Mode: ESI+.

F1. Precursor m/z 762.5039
msms = [(164.0082,100,"C2H8NNaO4P+"),(120.9663,85),(621.4847,40,"C39H66NaO4+"),(762.5024,23,"C41H74NNaO8P+ (precursor)"),(622.4881,22),(719.4617,18,"C39H69NaO8P+"),(599.5014,15,"C37H68NaO4+"),(81.0705,14,"C6H9+"),(95.0860,13,"C7H11+"),(720.4645,11),(226.9552,9),(90.9771,7),(600.5060,6),(236.1494,6,"C10H22NO5+")]
Call: Likely formula C41H74NO8P ([M+Na]+, ion C41H74NNaO8P+). Likely class: Glycerophospholipids. It comes off at 7.8 min.

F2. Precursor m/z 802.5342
msms = [(146.9818,100,"C2H5NaO4P+"),(619.4692,47),(86.0970,45,"C5H12N+"),(743.4606,23),(620.4722,21),(802.5353,20,"C44H78NNaO8P+ (precursor)"),(744.4637,13),(81.0706,9,"C6H9+"),(621.4818,8),(745.4739,8),(90.9773,7),(597.4878,7),(93.0704,7,"C7H9+"),(184.0733,6)]
Call: [M+Na]+ of PC 36:5, C44H78NO8P. It comes off at 7.8 min.

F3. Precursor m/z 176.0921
msms = [(87.0446,100,"C4H7O2+"),(116.0709,75,"C5H10NO2+"),(128.9509,36),(146.9615,31),(131.9743,22),(113.9640,16),(135.9453,16),(125.0027,13),(84.9603,13),(159.9691,12),(176.0943,10,"C7H14NO4+ (precursor)"),(153.9583,10),(141.9587,9),(158.0812,9,"C7H12NO3+")]
Call: Likely formula C7H13NO4 ([M+H]+, ion C7H14NO4+). Likely class: Carboxylic acids and derivatives. It comes off at 7.9 min.

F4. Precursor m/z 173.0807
msms = [(173.0804,100,"C8H13O4+ (precursor)"),(155.0701,45,"C8H11O3+"),(111.0442,41,"C6H7O2+"),(87.0446,38,"C4H7O2+"),(149.9406,35),(114.0915,34),(129.0548,31,"C6H9O3+"),(101.0600,25,"C5H9O2+"),(83.0496,19,"C5H7O+"),(148.9770,18),(151.9377,12),(149.9633,11),(131.9314,9),(90.9047,8)]
Call: Ion formula C8H13O4+; adduct and structure open. It comes off at 8.6 min.

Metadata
Organism: Zea mays
Mass spectrometer: Q-Exactive
Sample metadata: method: Q-Exactive LC-MS/MS
Study: 3D-Maize I
